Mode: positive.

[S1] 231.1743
231.175=100 "C16H23O+ (precursor)"
213.164=27 "C16H21+ loss of H2O"
189.164=24 "C14H21+ loss of C2H2O"
173.133=29 "C13H17+ loss of C3H6O"
171.117=15 "C13H15+ loss of C3H8O"
161.096=20 "C11H13O+ loss of C5H10"
159.117=17 "C12H15+ loss of C4H8O"
157.101=18 "C12H13+ loss of C4H10O"
147.117=24 "C11H15+ loss of C5H8O"
145.101=14 "C11H13+ loss of C5H10O"
133.101=41 "C10H13+ loss of C6H10O"
121.101=14 "C9H13+"
119.086=30 "C9H11+"
109.102=14 "C8H13+"
107.086=18 "C8H11+"
105.070=19 "C8H9+"
95.086=23 "C7H11+"
81.071=15 "C6H9+"
Which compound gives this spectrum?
The ion is C16H23O+. Collision energy 27.5.

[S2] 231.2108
231.211=100 "C17H27+ (precursor)"
189.164=14 "C14H21+ loss of C3H6"
175.148=17 "C13H19+ loss of C4H8"
161.133=20 "C12H17+ loss of C5H10"
149.133=17 "C11H17+ loss of C6H10"
147.117=16 "C11H15+ loss of C6H12"
135.117=35 "C10H15+ loss of C7H12"
133.101=13 "C10H13+ loss of C7H14"
123.117=28 "C9H15+"
121.101=30 "C9H13+"
119.086=16 "C9H11+"
109.102=35 "C8H13+"
107.086=30 "C8H11+"
105.070=15 "C8H9+"
95.086=58 "C7H11+"
93.071=23 "C7H9+"
81.071=33 "C6H9+"
67.055=22 "C5H7+"
Identity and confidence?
The ion is C17H27+. Collision energy 27.5.
Structure candidates for C17H28O [M+H-H2O]+, most likely first: OC1(C2CCC3CCCCC3C2)C2CCCCC21, p=0.11 | 8-(cyclohepten-1-yl)spiro[4.5]decan-8-ol, OC1(C2=CCCCCC2)CCC2(CCCC2)CC1, p=0.05 | di(cycloocten-1-yl)methanol, OC(C1=CCCCCCC1)C1=CCCCCCC1, p=0.04 | other, p=0.80

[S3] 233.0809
233.081=61 "C13H13O4+ (precursor)"
215.070=26 "C13H11O3+ loss of H2O"
205.086=22 "C12H13O3+ loss of CO"
191.070=14 "C11H11O3+ loss of C2H2O"
189.091=14 "C12H13O2+ loss of CO2"
187.076=44 "C12H11O2+ loss of CH2O2"
177.091=29 "C11H13O2+ loss of C2O2"
175.076=18 "C11H11O2+ loss of C2H2O2"
173.060=24 "C11H9O2+ loss of C2H4O2"
172.052=16 "C11H8O2+•"
163.076=25 "C10H11O2+ loss of C3H2O2"
161.060=23 "C10H9O2+ loss of C3H4O2"
145.065=100 "C10H9O+ loss of C3H4O3"
144.057=19 "C10H8O+•"
131.049=28 "C9H7O+"
117.070=61 "C9H9+"
115.055=29 "C9H7+"
103.055=15 "C8H7+"
What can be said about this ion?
The ion is C13H13O4+. Collision energy 27.5.

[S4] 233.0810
233.081=59 "C13H13O4+ (precursor)"
215.070=25 "C13H11O3+ loss of H2O"
205.086=25 "C12H13O3+ loss of CO"
187.076=42 "C12H11O2+ loss of CH2O2"
177.091=28 "C11H13O2+ loss of C2O2"
175.076=17 "C11H11O2+ loss of C2H2O2"
173.096=18
173.060=24 "C11H9O2+ loss of C2H4O2"
172.052=16 "C11H8O2+•"
163.076=24 "C10H11O2+ loss of C3H2O2"
161.060=22 "C10H9O2+ loss of C3H4O2"
159.044=19 "C10H7O2+ loss of C3H6O2"
145.065=100 "C10H9O+ loss of C3H4O3"
144.057=16 "C10H8O+•"
131.049=33 "C9H7O+"
117.070=65 "C9H9+"
115.055=29 "C9H7+"
103.055=16 "C8H7+"
Which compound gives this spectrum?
The ion is C13H13O4+. Collision energy 27.5.

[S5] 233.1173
233.117=60 "C14H17O3+ (precursor)"
215.107=78 "C14H15O2+ loss of H2O"
187.112=100 "C13H15O+ loss of CH2O2"
173.096=90 "C12H13O+ loss of C2H4O2"
172.052=19 "C11H8O2+•"
169.101=24 "C13H13+ loss of CH2O2 + H2O"
163.112=17 "C11H15O+ loss of C3H2O2"
159.117=57 "C12H15+ loss of C2H2O3"
145.101=96 "C11H13+ loss of C3H4O3"
145.065=26 "C10H9O+ loss of C4H8O2"
143.086=17 "C11H11+ loss of C3H6O3"
131.086=36 "C10H11+"
121.065=17 "C8H9O+"
119.086=20 "C9H11+"
117.070=32 "C9H9+"
105.070=58 "C8H9+"
91.055=28 "C7H7+"
69.034=18 "C4H5O+"
Which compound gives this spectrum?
The ion is C14H17O3+. Collision energy 27.5.

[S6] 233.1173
233.117=59 "C14H17O3+ (precursor)"
215.107=60 "C14H15O2+ loss of H2O"
187.148=24
187.112=79 "C13H15O+ loss of CH2O2"
173.096=78 "C12H13O+ loss of C2H4O2"
163.112=26 "C11H15O+ loss of C3H2O2"
159.117=52 "C12H15+ loss of C2H2O3"
145.101=100 "C11H13+ loss of C3H4O3"
145.065=25 "C10H9O+ loss of C4H8O2"
133.101=23 "C10H13+"
131.086=40 "C10H11+"
121.065=27 "C8H9O+"
119.086=31 "C9H11+"
119.050=59 "C8H7O+"
117.070=35 "C9H9+"
105.070=70 "C8H9+"
93.071=31 "C7H9+"
91.055=33 "C7H7+"
Best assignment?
The ion is C14H17O3+. Collision energy 27.5.

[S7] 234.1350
234.135=61 "C11H16N5O+ (precursor)"
206.082=1
190.109=2
188.071=1
146.060=1
137.046=2
136.062=100 "C5H6N5+ loss of C6H10O"
120.081=8 "C8H10N+"
119.036=3
103.055=1
94.041=1
81.071=5 "C6H9+"
79.055=1
57.034=2
Annotation?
The ion is C11H16N5O+. Collision energy 27.5.

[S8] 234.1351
234.135=72 "C11H16N5O+ (precursor)"
190.109=2
137.046=1
136.062=100 "C5H6N5+ loss of C6H10O"
119.036=3
94.041=1
81.071=5 "C6H9+"
79.055=1
57.034=2
What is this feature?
The ion is C11H16N5O+. Collision energy 27.5.

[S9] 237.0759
237.076=73 "C12H13O5+ (precursor)"
209.081=39 "C11H13O4+ loss of CO"
205.050=66 "C11H9O4+ loss of CH4O"
191.070=13 "C11H11O3+ loss of CH2O2"
191.034=14 "C10H7O4+ loss of C2H6O"
177.055=100 "C10H9O3+ loss of C2H4O2"
163.039=19 "C9H7O3+ loss of C3H6O2"
149.060=50 "C9H9O2+ loss of C3H4O3"
131.049=41 "C9H7O+"
121.065=67 "C8H9O+"
107.050=29 "C7H7O+"
105.071=16 "C8H9+"
103.055=47 "C8H7+"
93.071=25 "C7H9+"
91.055=30 "C7H7+"
81.071=16 "C6H9+"
79.055=24 "C6H7+"
55.019=18 "C3H3O+"
Which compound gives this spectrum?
The ion is C12H13O5+. Collision energy 27.5.

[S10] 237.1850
237.185=20 "C15H25O2+ (precursor)"
219.174=22 "C15H23O+ loss of H2O"
151.112=54 "C10H15O+ loss of C5H10O"
145.101=18
133.101=42 "C10H13+"
127.112=28 "C8H15O+"
127.076=23 "C7H11O2+"
119.086=20 "C9H11+"
109.102=30 "C8H13+"
107.086=34 "C8H11+"
105.070=39 "C8H9+"
99.081=48 "C6H11O+"
95.086=29 "C7H11+"
93.071=31 "C7H9+"
81.071=100 "C6H9+"
79.055=29 "C6H7+"
71.050=33 "C4H7O+"
67.055=23 "C5H7+"
Best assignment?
The ion is C15H25O2+. Collision energy 27.5.

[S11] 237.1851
237.185=16 "C15H25O2+ (precursor)"
191.034=50
163.039=28
151.112=55 "C10H15O+ loss of C5H10O"
133.101=43 "C10H13+"
127.112=29 "C8H15O+"
127.076=27 "C7H11O2+"
109.102=26 "C8H13+"
109.065=22 "C7H9O+"
107.086=24 "C8H11+"
105.071=34 "C8H9+"
99.081=44 "C6H11O+"
95.086=22 "C7H11+"
93.070=29 "C7H9+"
81.071=100 "C6H9+"
79.055=27 "C6H7+"
71.050=34 "C4H7O+"
67.055=20 "C5H7+"
Identity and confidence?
The ion is C15H25O2+. Collision energy 27.5.

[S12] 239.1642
239.164=28 "C14H23O3+ (precursor)"
221.154=34 "C14H21O2+ loss of H2O"
203.143=58 "C14H19O+ loss of 2 H2O"
191.143=58 "C13H19O+ loss of CH4O2"
175.148=81 "C13H19+ loss of CH2O2 + H2O"
159.117=36 "C12H15+ loss of C2H8O3"
147.117=28 "C11H15+ loss of C3H8O3"
145.102=34 "C11H13+ loss of C3H10O3"
133.101=56 "C10H13+"
131.086=44 "C10H11+"
121.065=37 "C8H9O+"
119.086=100 "C9H11+"
107.086=43 "C8H11+"
105.070=74 "C8H9+"
95.086=32 "C7H11+"
93.071=32 "C7H9+"
91.055=29 "C7H7+"
81.071=31 "C6H9+"
What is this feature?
C14H23O3+; most likely C14H22O3 as [M+H]+. No structure assigned. Collision energy 27.5.

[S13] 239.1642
221.153=33 "C14H21O2+ loss of H2O"
203.143=71 "C14H19O+ loss of 2 H2O"
191.143=50 "C13H19O+ loss of CH4O2"
175.148=90 "C13H19+ loss of CH2O2 + H2O"
173.133=28 "C13H17+ loss of CH6O3"
161.133=27 "C12H17+ loss of C2H6O3"
159.117=35 "C12H15+ loss of C2H8O3"
147.117=32 "C11H15+ loss of C3H8O3"
133.101=61 "C10H13+"
131.086=45 "C10H11+"
121.065=35 "C8H9O+"
119.086=100 "C9H11+"
107.086=46 "C8H11+"
105.070=81 "C8H9+"
95.086=43 "C7H11+"
93.070=35 "C7H9+"
91.055=34 "C7H7+"
81.071=38 "C6H9+"
What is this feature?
C14H23O3+; most likely C14H22O3 as [M+H]+. No structure assigned. Collision energy 27.5.

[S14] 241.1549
241.155=100 "C12H21N2O3+ (precursor)"
196.097=5 "C10H14NO3+ loss of C2H7N"
155.047=2
147.058=1
144.102=1 "C7H14NO2+ loss of C5H7NO"
128.107=4 "C7H14NO+"
116.986=3
98.976=10
98.097=2 "C6H12N+"
97.029=1 "C5H5O2+"
85.029=1 "C4H5O2+"
84.081=10 "C5H10N+"
70.066=3 "C4H8N+"
69.034=1 "C4H5O+"
61.029=1 "C2H5O2+"
58.066=20 "C3H8N+"
56.966=3
55.055=1 "C4H7+"
Best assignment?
The ion is C12H21N2O3+. Collision energy 27.5.
Structure candidates, most likely first: N,N-dimethyl-prolyl-proline, C[N+]1(C)CCCC1C(=O)N1CCCC1C(=O)O as [M]+, p=0.30 | CN(C)CCC=CC(=O)N1CCCC1C(=O)O as [M+H]+ (in silico), p=0.03 | other, p=0.67

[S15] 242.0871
196.010=23
189.040=100 "C7H9O6+ loss of 2 H2O + NH3"
161.045=16 "C6H9O5+ loss of CH7NO3"
157.014=41 "C6H5O5+ loss of CH11NO3"
143.034=26 "C6H7O4+ loss of CH9NO4"
133.034=15
129.019=33 "C5H5O4+"
119.019=21
115.039=47 "C5H7O3+"
113.964=21
101.024=32 "C4H5O3+"
101.008=18
85.029=22 "C4H5O2+"
73.029=16 "C3H5O2+"
61.029=44 "C2H5O2+"
57.034=28 "C3H5O+"
56.966=21
55.019=15 "C3H3O+"
What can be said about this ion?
C7H16NO8+; most likely C7H12O8 as [M+NH4]+. No structure assigned. Collision energy 27.5.

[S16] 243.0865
243.086=10 "C11H15O6+ (precursor)"
225.076=21 "C11H13O5+ loss of H2O"
207.065=28 "C11H11O4+ loss of 2 H2O"
195.065=12 "C10H11O4+ loss of CH4O2"
193.050=25 "C10H9O4+ loss of CH6O2"
181.050=69 "C9H9O4+ loss of C2H6O2"
180.042=18 "C9H8O4+•"
179.070=12 "C10H11O3+ loss of CH2O2 + H2O"
165.055=18 "C9H9O3+ loss of C2H6O3"
155.070=91 "C8H11O3+ loss of C3H4O3"
140.047=100 "C7H8O3+•"
137.060=21 "C8H9O2+"
133.028=14 "C8H5O2+"
123.044=17 "C7H7O2+"
109.065=15 "C7H9O+"
95.050=15 "C6H7O+"
91.055=17 "C7H7+"
61.029=11 "C2H5O2+"
What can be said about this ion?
C11H15O6+; most likely C11H14O6 as [M+H]+. No structure assigned. Class: Organooxygen compounds. Collision energy 27.5.
Structure candidates for C11H14O6 [M+H]+, most likely first: 2,3-dihydroxy-1-(4-hydroxy-3,5-dimethoxyphenyl)propan-1-one, COc1cc(C(=O)C(O)CO)cc(OC)c1O, p=0.48 | methyl 2-hydroxy-2-(4-hydroxy-3,5-dimethoxyphenyl)acetate, COC(=O)C(O)c1cc(OC)c(O)c(OC)c1, p=0.04 | other, p=0.48

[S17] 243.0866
243.083=3
211.060=4
169.050=100 "C8H9O4+ loss of C3H6O2"
141.055=58 "C7H9O3+"
127.039=1
126.031=17 "C6H6O3+•"
111.044=1
111.008=7 "C5H3O3+"
109.029=18 "C6H5O2+"
99.045=1
97.029=1
85.029=1
83.050=1
81.034=6 "C5H5O+"
75.045=2
68.998=2
57.034=6 "C3H5O+"
55.019=1
Best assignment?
C11H15O6+; most likely C11H14O6 as [M+H]+. No structure assigned. Collision energy 27.5.

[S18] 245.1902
245.190=100 "C17H25O+ (precursor)"
227.180=95 "C17H23+ loss of H2O"
217.195=23 "C16H25+ loss of CO"
199.148=33 "C15H19+ loss of C2H6O"
187.148=20 "C14H19+ loss of C3H6O"
185.133=22 "C14H17+ loss of C3H8O"
171.117=25 "C13H15+ loss of C4H10O"
161.133=27 "C12H17+ loss of C5H8O"
157.101=23 "C12H13+ loss of C5H12O"
145.101=33 "C11H13+"
133.101=42 "C10H13+"
131.086=21 "C10H11+"
121.101=23 "C9H13+"
119.086=32 "C9H11+"
107.086=23 "C8H11+"
105.070=30 "C8H9+"
95.086=54 "C7H11+"
93.070=22 "C7H9+"
What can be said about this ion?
The ion is C17H25O+. Collision energy 27.5.
Structure candidates for C17H26O2 [M+H-H2O]+, most likely first: CC1C(=O)CCC2(C)C3=CCCC(O)C3(C)CCC12, p=0.13 | other, p=0.87

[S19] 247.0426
247.043=100 "C7H12NaO8+ (precursor)"
229.032=30 "C7H10NaO7+ loss of H2O"
215.004=3
208.055=1
167.032=3 "C6H8NaO4+ loss of CH4O4"
121.016=2
119.019=3
101.009=3
70.985=2
70.982=2
54.944=1
What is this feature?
C7H12NaO8+; most likely C7H12O8 as [M+Na]+. No structure assigned. Collision energy 27.5.
Structure candidates for C7H12O8 [M+Na]+, most likely first: 2,3,4,5,6-pentahydroxy-7-oxoheptanoic acid, O=CC(O)C(O)C(O)C(O)C(O)C(=O)O, p=0.08 | 2,3-dihydroxy-3-(3,4,5-trihydroxyoxolan-2-yl)propanoic acid, O=C(O)C(O)C(O)C1OC(O)C(O)C1O, p=0.05 | other, p=0.87

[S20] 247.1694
247.170=22 "C16H23O2+ (precursor)"
229.159=5 "C16H21O+ loss of H2O"
201.164=100 "C15H21+ loss of CH2O2"
186.141=7
173.132=7 "C13H17+ loss of C3H6O2"
159.117=18 "C12H15+ loss of C4H8O2"
147.117=4
145.101=23 "C11H13+"
133.101=13 "C10H13+"
131.086=15 "C10H11+"
121.101=6 "C9H13+"
119.086=17 "C9H11+"
107.086=12 "C8H11+"
105.070=11 "C8H9+"
95.086=6 "C7H11+"
93.070=10 "C7H9+"
91.055=6 "C7H7+"
81.071=6 "C6H9+"
Annotation?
C16H23O2+; most likely C16H22O2 as [M+H]+. No structure assigned. Collision energy 27.5.

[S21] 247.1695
247.170=24 "C16H23O2+ (precursor)"
229.159=9 "C16H21O+ loss of H2O"
201.164=100 "C15H21+ loss of CH2O2"
177.091=19 "C11H13O2+ loss of C5H10"
173.133=10 "C13H17+ loss of C3H6O2"
163.076=7 "C10H11O2+ loss of C6H12"
159.117=25 "C12H15+ loss of C4H8O2"
147.117=7 "C11H15+"
145.101=32 "C11H13+"
133.102=33 "C10H13+"
131.086=19 "C10H11+"
121.101=6 "C9H13+"
119.086=29 "C9H11+"
107.086=18 "C8H11+"
105.070=19 "C8H9+"
95.086=12 "C7H11+"
93.071=14 "C7H9+"
91.055=8 "C7H7+"
Which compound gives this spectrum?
C16H23O2+; most likely C16H22O2 as [M+H]+. No structure assigned. Collision energy 27.5.

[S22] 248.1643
248.165=100 "C15H22NO2+ (precursor)"
218.118=5 "C13H16NO2+ loss of C2H6"
205.110=2 "C12H15NO2+•"
205.050=1
204.102=7 "C12H14NO2+ loss of C3H8"
203.167=1
202.159=2 "C14H20N+ loss of CH2O2"
193.050=1
190.087=12 "C11H12NO2+ loss of C4H10"
176.144=13 "C12H18N+ loss of C3H4O2"
174.128=1 "C12H16N+ loss of C3H6O2"
159.044=1
147.044=1 "C9H7O2+"
146.097=2 "C10H12N+"
134.097=1 "C9H12N+"
132.081=2 "C9H10N+"
118.066=5 "C8H8N+"
91.055=1 "C7H7+"
Best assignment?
C15H22NO2+; most likely C15H21NO2 as [M+H]+. No structure assigned. Collision energy 27.5.

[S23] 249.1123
249.112=100 "C14H17O4+ (precursor)"
204.079=10 "C12H12O3+•"
189.091=15 "C12H13O2+ loss of C2H4O2"
187.075=18 "C12H11O2+ loss of C2H6O2"
170.073=9 "C12H10O+•"
161.097=9 "C11H13O+ loss of C3H4O3"
159.081=26 "C11H11O+ loss of C3H6O3"
157.065=9 "C11H9O+ loss of C3H8O3"
141.070=9 "C11H9+"
135.044=12 "C8H7O2+"
131.086=18 "C10H11+"
129.070=19 "C10H9+"
128.062=11 "C10H8+•"
107.050=13 "C7H7O+"
91.055=10 "C7H7+"
85.029=10 "C4H5O2+"
79.055=10 "C6H7+"
69.034=9 "C4H5O+"
What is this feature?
The ion is C14H17O4+. Collision energy 27.5.

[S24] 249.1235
249.124=18 "C13H17N2O3+ (precursor)"
203.118=5 "C12H15N2O+ loss of CH2O2"
191.070=3
188.071=100 "C11H10NO2+ loss of C2H7NO"
170.060=5 "C11H8NO+ loss of C2H9NO2"
161.060=4
146.060=85 "C9H8NO+"
144.081=20 "C10H10N+"
143.073=3
136.062=4
132.081=83 "C9H10N+"
118.065=37 "C8H8N+"
118.050=24 "C4H8NO3+"
117.070=4
117.058=3
115.055=4
85.029=4
72.045=18 "C3H6NO+"
What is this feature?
Level 3: related to the [M+H]+ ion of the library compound, CC(NC(Cc1c[nH]c2ccccc12)C(=O)O)C(O)O, with -CH2O (-30.0106 Da). 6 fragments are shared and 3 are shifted. So [M+H]+ of C13H16N2O3. Treat the relationship as a lead only. Collision energy 27.5.

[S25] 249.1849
249.185=20 "C16H25O2+ (precursor)"
205.196=8
203.180=100 "C15H23+ loss of CH2O2"
167.107=7 "C10H15O2+ loss of C6H10"
161.133=10 "C12H17+ loss of C4H8O2"
153.091=8 "C9H13O2+ loss of C7H12"
147.117=22 "C11H15+"
133.101=30 "C10H13+"
121.101=14 "C9H13+"
119.086=28 "C9H11+"
109.102=13 "C8H13+"
107.086=18 "C8H11+"
105.070=15 "C8H9+"
95.086=21 "C7H11+"
93.071=11 "C7H9+"
81.071=7 "C6H9+"
69.071=7 "C5H9+"
55.055=13
Which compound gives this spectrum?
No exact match. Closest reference: b-Caryophyllene oxide, C=C1CCC2OC2(C)CCC2C1CC2(C)C ([M+H]+ 221.1900), shifted by +27.9949 (+CO). (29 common, 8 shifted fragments) That gives C16H24O2 ([M+H]+). Treat the relationship as a lead only. Collision energy 27.5.

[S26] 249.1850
249.185=19 "C16H25O2+ (precursor)"
205.195=12
203.180=100 "C15H23+ loss of CH2O2"
161.133=10 "C12H17+ loss of C4H8O2"
153.091=9 "C9H13O2+ loss of C7H12"
147.117=23 "C11H15+"
135.117=8 "C10H15+"
133.101=32 "C10H13+"
121.101=11 "C9H13+"
119.086=28 "C9H11+"
109.101=13 "C8H13+"
107.086=20 "C8H11+"
105.070=15 "C8H9+"
95.086=19 "C7H11+"
93.071=10 "C7H9+"
81.071=8 "C6H9+"
69.071=7 "C5H9+"
55.055=13
Identity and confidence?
Level 3: related to the [M+H]+ ion of b-Caryophyllene oxide, C=C1CCC2OC2(C)CCC2C1CC2(C)C, with +CO (+27.9949 Da). (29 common, 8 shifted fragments) Formula C16H24O2, [M+H]+. Treat the relationship as a lead only. Collision energy 27.5.

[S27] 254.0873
219.050=100 "C8H11O7+ loss of H2O + NH3"
187.023=3
159.029=41 "C6H7O5+ loss of C2H9NO3"
153.840=2
131.034=5 "C5H7O4+"
103.039=16 "C4H7O3+"
98.985=5
87.045=6 "C4H7O2+"
75.045=18 "C3H7O2+"
71.013=8 "C3H3O2+"
61.029=8 "C2H5O2+"
Identity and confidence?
C8H16NO8+; most likely C8H12O8 as [M+NH4]+. No structure assigned. Collision energy 27.5.
Structure candidates for C8H12O8 [M+NH4]+, most likely first: COC(=O)C(O)C(O)(C(=O)OC)C(=O)OC (in silico), p=0.13 | COC(=O)C(O)C(O)(CC(=O)O)C(=O)OC, p=0.09 | other, p=0.78

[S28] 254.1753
254.175=100 "C14H24NO3+ (precursor)"
236.165=93 "C14H22NO2+ loss of H2O"
190.159=14 "C13H20N+ loss of CH2O2 + H2O"
147.117=7 "C11H15+"
140.071=25 "C7H10NO2+"
134.097=6 "C9H12N+"
131.086=5 "C10H11+"
120.081=17 "C8H10N+"
109.102=19 "C8H13+"
105.070=6 "C8H9+"
98.985=8
94.066=26 "C6H8N+"
91.055=6 "C7H7+"
82.066=17 "C5H8N+"
81.071=13 "C6H9+"
80.050=12 "C5H6N+"
79.055=5 "C6H7+"
67.055=70 "C5H7+"
Which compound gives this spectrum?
C14H24NO3+; most likely C14H23NO3 as [M+H]+. No structure assigned. Collision energy 27.5.

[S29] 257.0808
257.081=86 "C15H13O4+ (precursor)"
215.071=2 "C13H11O3+ loss of C2H2O"
199.148=1
179.034=1 "C9H7O4+ from *C1CC(=O)c2c(O)cc(O)cc2O1"
173.060=2 "C11H9O2+ loss of C4H4O2"
171.029=8
153.018=100 "C7H5O4+"
151.039=2 "C8H7O3+"
131.049=39 "C9H7O+"
123.044=1 "C7H7O2+"
107.050=3 "C7H7O+"
105.070=1
103.055=19 "C8H7+"
97.029=1 "C5H5O2+"
91.055=3 "C7H7+ benzyl/tropylium"
79.055=3 "C6H7+ from *c1ccccc1"
68.998=3 "C3HO2+"
67.019=5 "C4H3O+"
Best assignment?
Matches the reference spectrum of Pinocembrin. Formula C15H12O4, ion [M+H]+, structure c1(C2CC(=O)c3c(O)cc(O)cc3O2)ccccc1. Collision energy 27.5.

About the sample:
Study organism: Rosa multiflora
Instrument: Q Exactive
Dataset: Reference metabolome of Rosa multiflora, several tissues, redundant spectra removed
